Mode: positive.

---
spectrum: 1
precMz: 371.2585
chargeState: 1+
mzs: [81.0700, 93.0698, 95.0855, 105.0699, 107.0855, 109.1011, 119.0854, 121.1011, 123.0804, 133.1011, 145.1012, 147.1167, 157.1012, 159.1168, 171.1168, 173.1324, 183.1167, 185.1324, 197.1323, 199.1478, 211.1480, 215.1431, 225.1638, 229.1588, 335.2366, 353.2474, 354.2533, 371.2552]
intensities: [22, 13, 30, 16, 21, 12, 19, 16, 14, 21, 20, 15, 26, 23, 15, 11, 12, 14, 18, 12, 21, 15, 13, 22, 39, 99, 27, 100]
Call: Unknown. Elutes at 202 s.

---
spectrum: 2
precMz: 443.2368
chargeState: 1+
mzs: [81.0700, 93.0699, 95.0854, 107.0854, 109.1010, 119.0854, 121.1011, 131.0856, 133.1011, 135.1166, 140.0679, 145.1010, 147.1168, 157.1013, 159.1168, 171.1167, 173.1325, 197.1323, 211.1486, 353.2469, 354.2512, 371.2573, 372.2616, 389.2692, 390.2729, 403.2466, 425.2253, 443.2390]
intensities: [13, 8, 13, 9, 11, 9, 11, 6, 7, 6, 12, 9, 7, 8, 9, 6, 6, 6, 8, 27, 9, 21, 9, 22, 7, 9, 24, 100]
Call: Likely formula C24H36O6 ([M+Na]+, ion C24H36NaO6+). Elutes at 203 s.
Peak formulas, by exact mass: 81.0700 = C6H9+ | 93.0699 = C7H9+ | 95.0854 = C7H11+ | 107.0854 = C8H11+ | 109.1010 = C8H13+ | 119.0854 = C9H11+ | 131.0856 = C10H11+ | 135.1166 = C10H15+ | 145.1010 = C11H13+ | 147.1168 = C11H15+ | 157.1013 = C12H13+ | 159.1168 = C12H15+ | 171.1167 = C13H15+ | 173.1325 = C13H17+ | 197.1323 = C15H17+ | 211.1486 = C16H19+ | 443.2390 = precursor

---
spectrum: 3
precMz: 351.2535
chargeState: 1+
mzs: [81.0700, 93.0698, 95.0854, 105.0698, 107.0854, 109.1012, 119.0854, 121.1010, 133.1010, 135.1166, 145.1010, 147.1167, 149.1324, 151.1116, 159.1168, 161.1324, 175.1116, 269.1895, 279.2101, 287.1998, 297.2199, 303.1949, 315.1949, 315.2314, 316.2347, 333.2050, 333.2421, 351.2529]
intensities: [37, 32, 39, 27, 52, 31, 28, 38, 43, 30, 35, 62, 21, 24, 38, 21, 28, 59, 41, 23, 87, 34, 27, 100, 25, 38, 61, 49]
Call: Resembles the [M+H-H2O]+ spectrum of aphidicolin (CC1(CO)C(O)CCC2(C)C1CCC1CC3CC12CCC3(O)CO, m/z 321.2424); the precursor differs by +CH2O. Ion formula C21H35O4+. Treat the relationship as a lead only. Elutes at 203 s.
Peak formulas, by exact mass: 81.0700 = C6H9+ | 93.0698 = C7H9+ | 95.0854 = C7H11+ | 105.0698 = C8H9+ | 107.0854 = C8H11+ | 109.1012 = C8H13+ | 119.0854 = C9H11+ | 135.1166 = C10H15+ | 145.1010 = C11H13+ | 147.1167 = C11H15+ | 149.1324 = C11H17+ | 151.1116 = C10H15O+ | 159.1168 = C12H15+ (C9H20O4 lost) | 161.1324 = C12H17+ (C9H18O4 lost) | 175.1116 = C12H15O+ (C9H20O3 lost) | 269.1895 = C19H25O+ (C2H10O3 lost) | 297.2199 = C21H29O+ (3 H2O lost) | 315.2314 = C21H31O2+ (2 H2O lost) | 333.2421 = C21H33O3+ (H2O lost) | 351.2529 = precursor

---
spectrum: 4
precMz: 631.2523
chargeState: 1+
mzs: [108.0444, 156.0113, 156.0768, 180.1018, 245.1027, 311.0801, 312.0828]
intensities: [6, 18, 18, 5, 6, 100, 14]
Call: Unknown. Elutes at 187 s.

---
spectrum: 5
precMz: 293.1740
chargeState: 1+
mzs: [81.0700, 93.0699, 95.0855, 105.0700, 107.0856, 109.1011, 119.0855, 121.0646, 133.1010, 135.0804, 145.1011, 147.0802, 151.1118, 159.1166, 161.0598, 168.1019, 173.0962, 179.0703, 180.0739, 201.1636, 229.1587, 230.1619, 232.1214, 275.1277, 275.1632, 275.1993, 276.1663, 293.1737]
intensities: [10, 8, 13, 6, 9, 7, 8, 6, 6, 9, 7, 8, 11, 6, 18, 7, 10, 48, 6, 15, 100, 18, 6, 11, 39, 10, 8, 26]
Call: Best ion formula, uncertain: C17H25O4+. Elutes at 190 s.
Peak formulas, by exact mass: 81.0700 = C6H9+ | 93.0699 = C7H9+ | 95.0855 = C7H11+ (C10H14O4 lost) | 105.0700 = C8H9+ (C9H16O4 lost) | 107.0856 = C8H11+ (C9H14O4 lost) | 109.1011 = C8H13+ (C9H12O4 lost) | 119.0855 = C9H11+ (C8H14O4 lost) | 121.0646 = C8H9O+ (C9H16O3 lost) | 135.0804 = C9H11O+ (C8H14O3 lost) | 145.1011 = C11H13+ (C6H12O4 lost) | 147.0802 = C10H11O+ (C7H14O3 lost) | 151.1118 = C10H15O+ (C7H10O3 lost) | 159.1166 = C12H15+ (C5H10O4 lost) | 161.0598 = C10H9O2+ (C7H16O2 lost) | 173.0962 = C12H13O+ (C5H12O3 lost) | 179.0703 = C10H11O3+ (C7H14O lost) | 201.1636 = C15H21+ (C2H4O4 lost) | 229.1587 = C16H21O+ (CH2O2 + H2O lost) | 275.1632 = C17H23O3+ (H2O lost) | 293.1737 = precursor

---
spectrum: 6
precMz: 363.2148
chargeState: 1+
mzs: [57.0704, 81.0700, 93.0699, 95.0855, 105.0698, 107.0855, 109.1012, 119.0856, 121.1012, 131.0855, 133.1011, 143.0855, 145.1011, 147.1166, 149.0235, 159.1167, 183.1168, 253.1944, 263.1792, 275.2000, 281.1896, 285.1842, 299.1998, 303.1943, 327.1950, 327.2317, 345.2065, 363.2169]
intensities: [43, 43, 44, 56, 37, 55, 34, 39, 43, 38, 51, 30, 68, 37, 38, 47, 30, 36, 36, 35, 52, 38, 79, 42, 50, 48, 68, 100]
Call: Likely formula C21H30O5 ([M+H]+, ion C21H31O5+). Elutes at 198 s.
Peak formulas, by exact mass: 57.0704 = C4H9+ | 81.0700 = C6H9+ | 93.0699 = C7H9+ | 95.0855 = C7H11+ | 105.0698 = C8H9+ | 107.0855 = C8H11+ | 109.1012 = C8H13+ | 119.0856 = C9H11+ | 131.0855 = C10H11+ | 143.0855 = C11H11+ | 145.1011 = C11H13+ | 147.1166 = C11H15+ | 149.0235 = C8H5O3+ | 159.1167 = C12H15+ | 183.1168 = C14H15+ (C7H16O5 lost) | 253.1944 = C19H25+ (C2H6O5 lost) | 263.1792 = C20H23+ (CH8O5 lost) | 275.2000 = C18H27O2+ (C3H4O3 lost) | 281.1896 = C20H25O+ (CH6O4 lost) | 285.1842 = C19H25O2+ (C2H6O3 lost) | 299.1998 = C20H27O2+ (CH2O2 + H2O lost) | 303.1943 = C19H27O3+ (C2H4O2 lost) | 327.1950 = C21H27O3+ (2 H2O lost) | 345.2065 = C21H29O4+ (H2O lost) | 363.2169 = precursor

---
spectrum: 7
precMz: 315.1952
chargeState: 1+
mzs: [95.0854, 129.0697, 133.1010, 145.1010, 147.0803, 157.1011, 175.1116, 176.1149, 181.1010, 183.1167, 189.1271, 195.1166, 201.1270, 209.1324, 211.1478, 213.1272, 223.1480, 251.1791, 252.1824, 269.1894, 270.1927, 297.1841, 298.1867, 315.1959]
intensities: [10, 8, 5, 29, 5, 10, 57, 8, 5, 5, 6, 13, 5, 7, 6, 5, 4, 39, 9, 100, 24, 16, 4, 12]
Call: Composition C20H27O3+; not identified further. Elutes at 203 s.
Peak formulas, by exact mass: 95.0854 = C7H11+ | 129.0697 = C10H9+ (C10H18O3 lost) | 145.1010 = C11H13+ (C9H14O3 lost) | 147.0803 = C10H11O+ (C10H16O2 lost) | 157.1011 = C12H13+ (C8H14O3 lost) | 175.1116 = C12H15O+ (C8H12O2 lost) | 181.1010 = C14H13+ (C6H14O3 lost) | 183.1167 = C14H15+ (C6H12O3 lost) | 189.1271 = C13H17O+ (C7H10O2 lost) | 195.1166 = C15H15+ (C5H12O3 lost) | 201.1270 = C14H17O+ (C6H10O2 lost) | 209.1324 = C16H17+ (C4H10O3 lost) | 211.1478 = C16H19+ (C4H8O3 lost) | 213.1272 = C15H17O+ (C5H10O2 lost) | 223.1480 = C17H19+ (C3H8O3 lost) | 251.1791 = C19H23+ (CH2O2 + H2O lost) | 269.1894 = C19H25O+ (CH2O2 lost) | 297.1841 = C20H25O2+ (H2O lost) | 315.1959 = precursor

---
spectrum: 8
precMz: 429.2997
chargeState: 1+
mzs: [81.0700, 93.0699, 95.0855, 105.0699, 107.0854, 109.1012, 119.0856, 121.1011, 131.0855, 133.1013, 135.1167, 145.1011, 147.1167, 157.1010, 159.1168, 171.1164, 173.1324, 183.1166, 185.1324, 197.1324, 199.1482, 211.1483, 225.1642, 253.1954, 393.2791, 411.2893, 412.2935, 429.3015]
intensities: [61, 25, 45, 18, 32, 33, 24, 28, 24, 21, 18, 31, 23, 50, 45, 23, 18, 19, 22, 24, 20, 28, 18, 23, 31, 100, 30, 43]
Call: Composition C27H41O4+; not identified further. Elutes at 200 s.
Peak formulas, by exact mass: 81.0700 = C6H9+ | 93.0699 = C7H9+ | 95.0855 = C7H11+ | 105.0699 = C8H9+ | 107.0854 = C8H11+ | 109.1012 = C8H13+ | 119.0856 = C9H11+ | 131.0855 = C10H11+ | 135.1167 = C10H15+ | 145.1011 = C11H13+ | 147.1167 = C11H15+ | 157.1010 = C12H13+ | 159.1168 = C12H15+ | 171.1164 = C13H15+ | 173.1324 = C13H17+ | 183.1166 = C14H15+ | 185.1324 = C14H17+ | 197.1324 = C15H17+ | 199.1482 = C15H19+ | 211.1483 = C16H19+ | 225.1642 = C17H21+ | 253.1954 = C19H25+ (C8H16O4 lost) | 393.2791 = C27H37O2+ (2 H2O lost) | 411.2893 = C27H39O3+ (H2O lost) | 429.3015 = precursor

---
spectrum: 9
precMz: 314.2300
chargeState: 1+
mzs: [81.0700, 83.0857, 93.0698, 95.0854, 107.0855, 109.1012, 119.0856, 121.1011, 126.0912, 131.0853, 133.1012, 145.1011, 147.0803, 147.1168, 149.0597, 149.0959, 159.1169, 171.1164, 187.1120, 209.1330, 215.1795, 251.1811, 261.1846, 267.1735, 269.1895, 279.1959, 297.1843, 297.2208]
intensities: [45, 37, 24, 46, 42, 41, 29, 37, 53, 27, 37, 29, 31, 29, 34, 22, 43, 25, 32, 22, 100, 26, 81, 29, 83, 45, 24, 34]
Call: Composition C17H32NO4+; not identified further. Elutes at 195 s.
Peak formulas, by exact mass: 81.0700 = C6H9+ | 83.0857 = C6H11+ | 93.0698 = C7H9+ | 95.0854 = C7H11+ | 107.0855 = C8H11+ | 109.1012 = C8H13+ | 119.0856 = C9H11+ (C8H21NO4 lost) | 131.0853 = C10H11+ (C7H21NO4 lost) | 145.1011 = C11H13+ (C6H19NO4 lost) | 147.0803 = C10H11O+ (C7H21NO3 lost) | 147.1168 = C11H15+ (C6H17NO4 lost) | 149.0597 = C9H9O2+ (C8H23NO2 lost) | 149.0959 = C10H13O+ (C7H19NO3 lost) | 159.1169 = C12H15+ (C5H17NO4 lost) | 171.1164 = C13H15+ (C4H17NO4 lost) | 215.1795 = C16H23+ (CH9NO4 lost) | 261.1846 = C17H25O2+ (2 H2O + NH3 lost) | 279.1959 = C17H27O3+ (H2O + NH3 lost)

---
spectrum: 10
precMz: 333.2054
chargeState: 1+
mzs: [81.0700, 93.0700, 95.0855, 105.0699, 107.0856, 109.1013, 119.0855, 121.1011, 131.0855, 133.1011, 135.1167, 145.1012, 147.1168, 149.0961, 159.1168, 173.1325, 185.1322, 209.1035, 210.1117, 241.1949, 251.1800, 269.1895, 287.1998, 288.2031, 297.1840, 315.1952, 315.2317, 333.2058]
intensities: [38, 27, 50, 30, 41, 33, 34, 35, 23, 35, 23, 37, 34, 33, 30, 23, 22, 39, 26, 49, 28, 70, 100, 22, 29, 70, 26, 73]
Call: Composition C20H29O4+; not identified further. Elutes at 189 s.
Peak formulas, by exact mass: 81.0700 = C6H9+ | 93.0700 = C7H9+ | 95.0855 = C7H11+ | 105.0699 = C8H9+ | 107.0856 = C8H11+ | 109.1013 = C8H13+ | 119.0855 = C9H11+ | 131.0855 = C10H11+ | 135.1167 = C10H15+ (C10H14O4 lost) | 145.1012 = C11H13+ (C9H16O4 lost) | 147.1168 = C11H15+ (C9H14O4 lost) | 149.0961 = C10H13O+ (C10H16O3 lost) | 159.1168 = C12H15+ (C8H14O4 lost) | 173.1325 = C13H17+ (C7H12O4 lost) | 185.1322 = C14H17+ (C6H12O4 lost) | 241.1949 = C18H25+ (C2H4O4 lost) | 251.1800 = C19H23+ (CH6O4 lost) | 269.1895 = C19H25O+ (CH2O2 + H2O lost) | 287.1998 = C19H27O2+ (CH2O2 lost) | 297.1840 = C20H25O2+ (2 H2O lost) | 315.1952 = C20H27O3+ (H2O lost) | 333.2058 = precursor

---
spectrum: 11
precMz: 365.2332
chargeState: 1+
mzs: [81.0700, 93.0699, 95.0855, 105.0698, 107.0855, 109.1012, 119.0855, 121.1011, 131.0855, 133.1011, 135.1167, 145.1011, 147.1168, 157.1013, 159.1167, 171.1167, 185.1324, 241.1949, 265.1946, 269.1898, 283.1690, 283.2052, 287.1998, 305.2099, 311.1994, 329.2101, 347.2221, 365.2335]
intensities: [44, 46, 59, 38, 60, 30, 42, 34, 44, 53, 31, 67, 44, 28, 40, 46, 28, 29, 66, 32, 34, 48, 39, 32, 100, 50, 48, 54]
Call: Likely formula C21H32O5 ([M+H]+, ion C21H33O5+). Elutes at 192 s.
Structure candidates for C21H32O5 [M+H]+, most likely first: Tetrahydrocortisone, CC12CCC(O)CC1CCC1C2C(=O)CC2(C)C1CCC2(O)C(=O)CO (10%) | 3a,11b,21-Trihydroxy-20-oxo-5b-pregnan-18-al, CC12CCC(O)CC1CCC1C2C(O)CC2(C=O)C(C(=O)CO)CCC12 (10%) | Tetrahydroaldosterone, CC12CCC(O)CC1CCC1C2C2CC3(C(O)O2)C(C(=O)CO)CCC13 (4%) | something else (76%)
Peak formulas, by exact mass: 81.0700 = C6H9+ | 93.0699 = C7H9+ | 95.0855 = C7H11+ | 105.0698 = C8H9+ | 107.0855 = C8H11+ | 109.1012 = C8H13+ | 119.0855 = C9H11+ | 131.0855 = C10H11+ | 135.1167 = C10H15+ | 145.1011 = C11H13+ | 147.1168 = C11H15+ | 157.1013 = C12H13+ | 159.1167 = C12H15+ | 171.1167 = C13H15+ (C8H18O5 lost) | 185.1324 = C14H17+ (C7H16O5 lost) | 241.1949 = C18H25+ (C3H8O5 lost) | 265.1946 = C20H25+ (CH8O5 lost) | 269.1898 = C19H25O+ (C2H8O4 lost) | 283.1690 = C19H23O2+ (C2H10O3 lost) | 283.2052 = C20H27O+ (CH6O4 lost) | 287.1998 = C19H27O2+ (C2H6O3 lost) | 305.2099 = C19H29O3+ (C2H4O2 lost) | 311.1994 = C21H27O2+ (3 H2O lost) | 329.2101 = C21H29O3+ (2 H2O lost) | 347.2221 = C21H31O4+ (H2O lost) | 365.2335 = precursor

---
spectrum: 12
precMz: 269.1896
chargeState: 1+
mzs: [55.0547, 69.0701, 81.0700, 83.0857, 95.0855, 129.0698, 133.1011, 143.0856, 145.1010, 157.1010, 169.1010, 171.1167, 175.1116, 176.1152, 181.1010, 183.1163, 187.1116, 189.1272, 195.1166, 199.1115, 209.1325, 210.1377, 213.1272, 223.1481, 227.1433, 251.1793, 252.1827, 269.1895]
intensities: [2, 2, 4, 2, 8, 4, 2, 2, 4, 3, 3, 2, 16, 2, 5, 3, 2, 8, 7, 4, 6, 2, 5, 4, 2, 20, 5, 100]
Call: Composition C19H25O+; not identified further. Elutes at 203 s.
Peak formulas, by exact mass: 55.0547 = C4H7+ | 69.0701 = C5H9+ | 81.0700 = C6H9+ (C13H16O lost) | 83.0857 = C6H11+ (C13H14O lost) | 95.0855 = C7H11+ (C12H14O lost) | 129.0698 = C10H9+ (C9H16O lost) | 143.0856 = C11H11+ (C8H14O lost) | 145.1010 = C11H13+ (C8H12O lost) | 157.1010 = C12H13+ (C7H12O lost) | 169.1010 = C13H13+ (C6H12O lost) | 171.1167 = C13H15+ (C6H10O lost) | 175.1116 = C12H15O+ (C7H10 lost) | 181.1010 = C14H13+ (C5H12O lost) | 183.1163 = C14H15+ (C5H10O lost) | 187.1116 = C13H15O+ (C6H10 lost) | 189.1272 = C13H17O+ (C6H8 lost) | 195.1166 = C15H15+ (C4H10O lost) | 199.1115 = C14H15O+ (C5H10 lost) | 209.1325 = C16H17+ (C3H8O lost) | 213.1272 = C15H17O+ (C4H8 lost) | 223.1481 = C17H19+ (C2H6O lost) | 227.1433 = C16H19O+ (C3H6 lost) | 251.1793 = C19H23+ (H2O lost) | 269.1895 = precursor

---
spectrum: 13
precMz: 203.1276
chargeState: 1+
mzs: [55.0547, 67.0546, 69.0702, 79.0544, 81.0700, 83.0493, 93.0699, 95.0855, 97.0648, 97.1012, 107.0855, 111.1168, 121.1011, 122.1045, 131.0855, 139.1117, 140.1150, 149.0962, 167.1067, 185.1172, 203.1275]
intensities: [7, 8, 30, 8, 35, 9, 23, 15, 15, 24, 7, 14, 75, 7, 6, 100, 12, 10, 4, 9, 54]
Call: Putatively Sebacic acid (C10H18O4, [M+H]+): O=C(O)CCCCCCCCC(=O)O Shorthand FA 10:1;O2. Belongs to Lipids and lipid-like molecules / Fatty Acyls. Elutes at 190 s.
Peak formulas, by exact mass: 55.0547 = C4H7+ (C6H12O4 lost) | 67.0546 = C5H7+ (C5H12O4 lost) | 69.0702 = C5H9+ (C5H10O4 lost) | 79.0544 = C6H7+ (C4H12O4 lost) | 81.0700 = C6H9+ (C4H10O4 lost) | 83.0493 = C5H7O+ (C5H12O3 lost) | 93.0699 = C7H9+ (C3H10O4 lost) | 95.0855 = C7H11+ (C3H8O4 lost) | 97.0648 = C6H9O+ (C4H10O3 lost) | 97.1012 = C7H13+ (C3H6O4 lost) | 107.0855 = C8H11+ (C2H8O4 lost) | 111.1168 = C8H15+ (C2H4O4 lost) | 131.0855 = C10H11+ (H8O4 lost) | 139.1117 = C9H15O+ (CH2O2 + H2O lost) | 149.0962 = C10H13O+ (3 H2O lost) | 203.1275 = precursor

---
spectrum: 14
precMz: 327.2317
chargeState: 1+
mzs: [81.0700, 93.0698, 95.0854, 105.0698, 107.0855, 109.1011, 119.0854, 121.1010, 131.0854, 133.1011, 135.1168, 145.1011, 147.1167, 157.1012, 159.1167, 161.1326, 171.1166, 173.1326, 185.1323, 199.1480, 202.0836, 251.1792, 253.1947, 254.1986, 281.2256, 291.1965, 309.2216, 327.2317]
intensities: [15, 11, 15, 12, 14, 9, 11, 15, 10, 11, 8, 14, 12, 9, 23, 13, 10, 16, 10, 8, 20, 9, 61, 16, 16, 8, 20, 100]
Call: Composition C22H31O2+; not identified further. Likely class: Steroids and steroid derivatives. Elutes at 203 s.
Peak formulas, by exact mass: 81.0700 = C6H9+ | 93.0698 = C7H9+ | 95.0854 = C7H11+ | 105.0698 = C8H9+ | 107.0855 = C8H11+ | 109.1011 = C8H13+ | 119.0854 = C9H11+ | 131.0854 = C10H11+ (C12H20O2 lost) | 135.1168 = C10H15+ (C12H16O2 lost) | 145.1011 = C11H13+ (C11H18O2 lost) | 147.1167 = C11H15+ (C11H16O2 lost) | 157.1012 = C12H13+ (C10H18O2 lost) | 159.1167 = C12H15+ (C10H16O2 lost) | 161.1326 = C12H17+ (C10H14O2 lost) | 171.1166 = C13H15+ (C9H16O2 lost) | 173.1326 = C13H17+ (C9H14O2 lost) | 185.1323 = C14H17+ (C8H14O2 lost) | 199.1480 = C15H19+ (C7H12O2 lost) | 251.1792 = C19H23+ (C3H8O2 lost) | 253.1947 = C19H25+ (C3H6O2 lost) | 281.2256 = C21H29+ (CH2O2 lost) | 309.2216 = C22H29O+ (H2O lost) | 327.2317 = precursor

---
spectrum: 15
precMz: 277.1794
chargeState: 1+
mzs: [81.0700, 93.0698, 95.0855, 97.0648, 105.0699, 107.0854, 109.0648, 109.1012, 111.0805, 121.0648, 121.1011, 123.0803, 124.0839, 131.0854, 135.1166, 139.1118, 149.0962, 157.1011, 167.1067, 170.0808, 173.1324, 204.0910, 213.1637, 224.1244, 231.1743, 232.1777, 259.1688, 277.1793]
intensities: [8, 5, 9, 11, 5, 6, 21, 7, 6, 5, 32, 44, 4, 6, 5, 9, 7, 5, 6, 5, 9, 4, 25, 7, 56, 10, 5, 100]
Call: Composition C17H25O3+; not identified further. Elutes at 193 s.
Peak formulas, by exact mass: 81.0700 = C6H9+ (C11H16O3 lost) | 93.0698 = C7H9+ (C10H16O3 lost) | 95.0855 = C7H11+ (C10H14O3 lost) | 97.0648 = C6H9O+ (C11H16O2 lost) | 105.0699 = C8H9+ (C9H16O3 lost) | 107.0854 = C8H11+ (C9H14O3 lost) | 109.0648 = C7H9O+ (C10H16O2 lost) | 109.1012 = C8H13+ (C9H12O3 lost) | 111.0805 = C7H11O+ (C10H14O2 lost) | 121.0648 = C8H9O+ (C9H16O2 lost) | 123.0803 = C8H11O+ (C9H14O2 lost) | 131.0854 = C10H11+ (C7H14O3 lost) | 135.1166 = C10H15+ (C7H10O3 lost) | 139.1118 = C9H15O+ (C8H10O2 lost) | 149.0962 = C10H13O+ (C7H12O2 lost) | 157.1011 = C12H13+ (C5H12O3 lost) | 167.1067 = C10H15O2+ (C7H10O lost) | 173.1324 = C13H17+ (C4H8O3 lost) | 213.1637 = C16H21+ (CH2O2 + H2O lost) | 231.1743 = C16H23O+ (CH2O2 lost) | 259.1688 = C17H23O2+ (H2O lost) | 277.1793 = precursor

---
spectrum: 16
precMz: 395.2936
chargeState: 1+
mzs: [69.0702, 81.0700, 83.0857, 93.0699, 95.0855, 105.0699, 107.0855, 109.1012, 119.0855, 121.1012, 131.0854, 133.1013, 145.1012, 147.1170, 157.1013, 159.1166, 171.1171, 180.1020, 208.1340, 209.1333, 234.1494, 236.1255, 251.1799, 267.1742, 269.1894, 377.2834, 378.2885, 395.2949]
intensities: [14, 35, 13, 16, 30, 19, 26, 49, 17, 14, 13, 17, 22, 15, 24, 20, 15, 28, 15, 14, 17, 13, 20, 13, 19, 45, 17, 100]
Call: Best ion formula, uncertain: C27H39O2+. Elutes at 192 s.
Peak formulas, by exact mass: 69.0702 = C5H9+ | 81.0700 = C6H9+ | 83.0857 = C6H11+ | 93.0699 = C7H9+ | 95.0855 = C7H11+ | 105.0699 = C8H9+ | 107.0855 = C8H11+ | 109.1012 = C8H13+ | 119.0855 = C9H11+ | 131.0854 = C10H11+ | 145.1012 = C11H13+ | 147.1170 = C11H15+ | 157.1013 = C12H13+ | 159.1166 = C12H15+ | 171.1171 = C13H15+ | 209.1333 = C16H17+ (C11H22O2 lost) | 251.1799 = C19H23+ (C8H16O2 lost) | 267.1742 = C19H23O+ (C8H16O lost) | 269.1894 = C19H25O+ (C8H14O lost) | 377.2834 = C27H37O+ (H2O lost) | 395.2949 = precursor

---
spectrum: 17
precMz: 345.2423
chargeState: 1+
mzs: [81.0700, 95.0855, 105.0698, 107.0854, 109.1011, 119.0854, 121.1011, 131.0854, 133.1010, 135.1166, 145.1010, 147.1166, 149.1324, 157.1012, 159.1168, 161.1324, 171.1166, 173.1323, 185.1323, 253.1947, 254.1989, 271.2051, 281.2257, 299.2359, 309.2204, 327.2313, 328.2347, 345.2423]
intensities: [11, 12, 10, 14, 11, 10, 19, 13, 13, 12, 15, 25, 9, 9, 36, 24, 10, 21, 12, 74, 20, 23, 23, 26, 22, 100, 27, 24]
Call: Level 3: related to the [M+H-H2O]+ ion of a known compound, CC1(C(=O)O)CCCC2(C)C1CCC13CC(CCC21)C1(CO)OC31, with +C2H4 (+28.0313 Da). Ion formula C22H33O3+. Treat the relationship as a lead only. Elutes at 202 s.
Peak formulas, by exact mass: 81.0700 = C6H9+ | 95.0855 = C7H11+ | 105.0698 = C8H9+ | 107.0854 = C8H11+ | 109.1011 = C8H13+ | 119.0854 = C9H11+ | 131.0854 = C10H11+ | 135.1166 = C10H15+ | 145.1010 = C11H13+ | 147.1166 = C11H15+ (C11H18O3 lost) | 149.1324 = C11H17+ (C11H16O3 lost) | 157.1012 = C12H13+ (C10H20O3 lost) | 159.1168 = C12H15+ (C10H18O3 lost) | 161.1324 = C12H17+ (C10H16O3 lost) | 171.1166 = C13H15+ (C9H18O3 lost) | 173.1323 = C13H17+ (C9H16O3 lost) | 185.1323 = C14H17+ (C8H16O3 lost) | 253.1947 = C19H25+ (C3H8O3 lost) | 271.2051 = C19H27O+ (C3H6O2 lost) | 281.2257 = C21H29+ (CH2O2 + H2O lost) | 299.2359 = C21H31O+ (CH2O2 lost) | 309.2204 = C22H29O+ (2 H2O lost) | 327.2313 = C22H31O2+ (H2O lost) | 345.2423 = precursor

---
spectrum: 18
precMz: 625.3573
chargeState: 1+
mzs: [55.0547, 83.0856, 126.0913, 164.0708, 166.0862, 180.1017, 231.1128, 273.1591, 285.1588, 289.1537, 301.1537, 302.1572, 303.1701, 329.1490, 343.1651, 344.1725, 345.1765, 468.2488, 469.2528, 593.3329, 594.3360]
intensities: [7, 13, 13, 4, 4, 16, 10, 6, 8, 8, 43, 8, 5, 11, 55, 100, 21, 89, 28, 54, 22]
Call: Likely formula C34H48N4O7 ([M+H]+, ion C34H49N4O7+). Elutes at 197 s.
Peak formulas, by exact mass: 55.0547 = C4H7+ | 83.0856 = C6H11+ | 126.0913 = C7H12NO+ | 164.0708 = C9H10NO2+ | 166.0862 = C9H12NO2+ | 180.1017 = C10H14NO2+ | 231.1128 = C13H15N2O2+ | 273.1591 = C16H21N2O2+ | 285.1588 = C17H21N2O2+ | 289.1537 = C16H21N2O3+ | 301.1537 = C17H21N2O3+ | 303.1701 = C17H23N2O3+ | 329.1490 = C18H21N2O4+ | 343.1651 = C19H23N2O4+ | 344.1725 = C19H24N2O4+• | 468.2488 = C26H34N3O5+ (C8H15NO2 lost) | 593.3329 = C33H45N4O6+ (CH4O lost)

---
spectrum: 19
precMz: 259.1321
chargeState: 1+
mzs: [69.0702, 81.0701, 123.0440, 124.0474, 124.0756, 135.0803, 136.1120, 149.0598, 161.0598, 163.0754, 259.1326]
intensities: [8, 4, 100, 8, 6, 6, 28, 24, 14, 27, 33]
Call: Composition C16H19O3+; not identified further. Elutes at 189 s.
Peak formulas, by exact mass: 69.0702 = C5H9+ (C11H10O3 lost) | 81.0701 = C6H9+ (C10H10O3 lost) | 123.0440 = C7H7O2+ (C9H12O lost) | 135.0803 = C9H11O+ (C7H8O2 lost) | 149.0598 = C9H9O2+ (C7H10O lost) | 161.0598 = C10H9O2+ (C6H10O lost) | 163.0754 = C10H11O2+ (C6H8O lost) | 259.1326 = precursor

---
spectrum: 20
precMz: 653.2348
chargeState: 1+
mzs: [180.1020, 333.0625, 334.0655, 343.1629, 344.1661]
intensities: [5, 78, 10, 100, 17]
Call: No confident match or formula. Elutes at 186 s.

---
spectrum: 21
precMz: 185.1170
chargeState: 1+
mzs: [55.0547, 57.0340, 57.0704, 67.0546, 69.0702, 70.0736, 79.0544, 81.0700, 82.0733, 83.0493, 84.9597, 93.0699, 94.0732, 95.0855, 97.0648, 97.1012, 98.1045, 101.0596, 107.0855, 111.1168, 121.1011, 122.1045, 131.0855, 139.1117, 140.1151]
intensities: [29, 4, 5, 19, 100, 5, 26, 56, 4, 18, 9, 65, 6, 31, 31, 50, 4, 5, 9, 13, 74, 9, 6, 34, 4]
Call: Likely formula C10H16O3 ([M+H]+, ion C10H17O3+). Elutes at 189 s.
Structure candidates, most likely first: Sebacic acid, O=C(O)CCCCCCCCC(=O)O as [M+H-H2O]+ (18%) | oxacycloundecane-2,11-dione, O=C1CCCCCCCCC(=O)O1 as [M+H]+ (3%) | something else (79%)
Peak formulas, by exact mass: 55.0547 = C4H7+ (C6H10O3 lost) | 57.0340 = C3H5O+ (C7H12O2 lost) | 57.0704 = C4H9+ (C6H8O3 lost) | 67.0546 = C5H7+ (C5H10O3 lost) | 69.0702 = C5H9+ (C5H8O3 lost) | 79.0544 = C6H7+ (C4H10O3 lost) | 81.0700 = C6H9+ (C4H8O3 lost) | 83.0493 = C5H7O+ (C5H10O2 lost) | 93.0699 = C7H9+ (C3H8O3 lost) | 95.0855 = C7H11+ (C3H6O3 lost) | 97.0648 = C6H9O+ (C4H8O2 lost) | 97.1012 = C7H13+ (C3H4O3 lost) | 101.0596 = C5H9O2+ (C5H8O lost) | 107.0855 = C8H11+ (C2H6O3 lost) | 111.1168 = C8H15+ (C2H2O3 lost) | 131.0855 = C10H11+ (3 H2O lost) | 139.1117 = C9H15O+ (CH2O2 lost)

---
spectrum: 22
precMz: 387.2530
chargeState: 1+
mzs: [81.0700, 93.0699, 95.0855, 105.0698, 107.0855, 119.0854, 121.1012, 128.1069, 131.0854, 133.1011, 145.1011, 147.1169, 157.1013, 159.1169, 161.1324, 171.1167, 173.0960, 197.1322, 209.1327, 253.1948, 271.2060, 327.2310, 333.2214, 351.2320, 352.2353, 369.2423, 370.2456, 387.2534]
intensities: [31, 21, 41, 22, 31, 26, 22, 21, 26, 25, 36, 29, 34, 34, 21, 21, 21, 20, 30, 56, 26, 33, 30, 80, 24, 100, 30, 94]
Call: Composition C24H35O4+; not identified further. Likely class: Steroids and steroid derivatives. Elutes at 204 s.
Peak formulas, by exact mass: 81.0700 = C6H9+ | 93.0699 = C7H9+ | 95.0855 = C7H11+ | 105.0698 = C8H9+ | 107.0855 = C8H11+ | 119.0854 = C9H11+ | 131.0854 = C10H11+ | 145.1011 = C11H13+ | 147.1169 = C11H15+ | 157.1013 = C12H13+ | 159.1169 = C12H15+ | 161.1324 = C12H17+ | 171.1167 = C13H15+ | 173.0960 = C12H13O+ | 197.1322 = C15H17+ (C9H18O4 lost) | 209.1327 = C16H17+ (C8H18O4 lost) | 253.1948 = C19H25+ (C5H10O4 lost) | 271.2060 = C19H27O+ (C5H8O3 lost) | 327.2310 = C22H31O2+ (C2H4O2 lost) | 333.2214 = C24H29O+ (3 H2O lost) | 351.2320 = C24H31O2+ (2 H2O lost) | 369.2423 = C24H33O3+ (H2O lost) | 387.2534 = precursor

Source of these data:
Source: Rattus norvegicus
Acquired on: Q Exactive
Material: feces
Project: ONR RatStudy
Tags: Sleep Deprivation
